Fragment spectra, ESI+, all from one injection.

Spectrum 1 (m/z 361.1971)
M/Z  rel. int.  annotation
70.0656  81  C4H8N+
72.0812  80  C4H10N+
81.0338  53  C5H5O+
86.0966  118  C5H12N+
98.0966  53  C6H12N+
114.0553  51  C5H8NO2+
116.0708  187  C5H10NO2+
126.0553  56  C6H8NO2+
150.0917  141  C9H12NO+
164.1072  158  C10H14NO+
166.1232  45  C10H16NO+
181.0978  68  C9H13N2O2+
182.1181  90  C10H16NO2+
186.1135  105  C9H16NO3+
200.1287  999  C10H18NO3+
201.1323  78
210.1132  57  C11H16NO3+
212.0935  51
218.1391  200  C10H20NO4+
229.1549  99  C11H21N2O3+
287.1396  42
307.1657  457  C16H23N2O4+
308.1689  80
309.1808  345
325.1757  288  C16H25N2O5+
326.1793  50
343.1870  179  C16H27N2O6+
361.1977  63  C16H29N2O7+ precursor
Assignment: Ion C16H29N2O7+, likely [M+H]+ of C16H28N2O7; structure open. tR 92 s.

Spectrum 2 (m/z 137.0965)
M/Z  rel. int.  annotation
55.0184  120  C3H3O+
55.0548  144  C4H7+
55.9349  254
67.0546  595  C5H7+
69.0703  112  C5H9+
72.9375  132
79.0543  459  C6H7+
81.0701  718  C6H9+
83.0494  111  C5H7O+
91.0543  624  C7H7+
93.0700  664  C7H9+
95.0492  538  C6H7O+
95.0855  321  C7H11+
96.0444  110
97.0649  897  C6H9O+
109.0650  999  C7H9O+
109.1015  373  C8H13+
110.0602  220
110.0968  122
111.0442  263
111.0807  127  C7H11O+
113.9639  190
114.9711  223
116.9721  116
119.0494  201
121.0651  173  C8H9O+
128.9510  316
137.0966  705  C9H13O+ precursor
Assignment: Composition C9H13O+; not identified further. Possibly formed in the source. tR 92 s.

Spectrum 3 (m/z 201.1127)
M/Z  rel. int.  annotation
71.0495  105  C4H7O+
81.0700  75  C6H9+
93.0699  59  C7H9+
95.0856  130  C7H11+
97.0649  74  C6H9O+
99.0441  999  C5H7O2+
100.0475  58
109.0650  52  C7H9O+
109.1014  44  C8H13+
119.0858  73  C9H11+
123.0807  171  C8H11O+
125.0600  113  C7H9O2+
127.0756  226  C7H11O2+
137.0965  165  C9H13O+
141.0914  143  C8H13O2+
147.0807  82  C10H11O+
155.1068  288  C9H15O2+
165.0912  290  C10H13O2+
183.1020  623  C10H15O3+
184.1053  90
Assignment: Composition C10H17O4+; not identified further. tR 94 s.

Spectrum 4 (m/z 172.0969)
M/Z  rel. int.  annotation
55.0548  130  C4H7+
67.0546  145  C5H7+
79.0545  130  C6H7+
81.0701  566  C6H9+
83.0493  193  C5H7O+
85.0648  155  C5H9O+
93.0699  332  C7H9+
95.0492  339  C6H7O+
95.0856  312  C7H11+
97.0649  667  C6H9O+
99.0441  320  C5H7O2+
100.1122  387  C6H14N+
109.0650  791  C7H9O+
109.1013  216
111.0443  364  C6H7O2+
111.0807  251  C7H11O+
126.0916  999  C7H12NO+
127.0756  594  C7H11O2+
130.9667  360
137.0601  938  C8H9O2+
137.0965  191
148.9773  393
153.0912  133
154.0867  195  C8H12NO2+
155.0704  203  C8H11O3+
155.1068  800
156.1019  170
172.0970  286  C8H14NO3+ precursor
Assignment: Composition C8H14NO3+; not identified further. tR 95 s.

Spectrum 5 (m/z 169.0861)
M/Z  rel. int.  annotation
67.0545  92  C5H7+
79.0544  213  C6H7+
81.0700  252  C6H9+
89.0597  84  C4H9O2+
93.0699  93  C7H9+
95.0492  145  C6H7O+
95.0856  642  C7H11+
97.0649  131  C6H9O+
99.0077  108  C4H3O3+
105.0700  198  C8H9+
107.0856  73  C8H11+
108.0891  66
109.0286  205  C6H5O2+
109.0650  217  C7H9O+
111.0442  180  C6H7O2+
123.0807  999  C8H11O+
124.0760  173
124.0841  99
125.0599  174  C7H9O2+
128.0197  62
133.0650  82  C9H9O+
141.0550  397  C7H9O3+
141.0910  70  C8H13O2+
151.0756  235  C9H11O2+
152.0711  86
153.0913  64
155.0340  117
169.0860  218  C9H13O3+ precursor
Assignment: Composition C9H13O3+; not identified further. tR 97 s.

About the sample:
Organism: Homo sapiens
Instrument: Q Exactive
Study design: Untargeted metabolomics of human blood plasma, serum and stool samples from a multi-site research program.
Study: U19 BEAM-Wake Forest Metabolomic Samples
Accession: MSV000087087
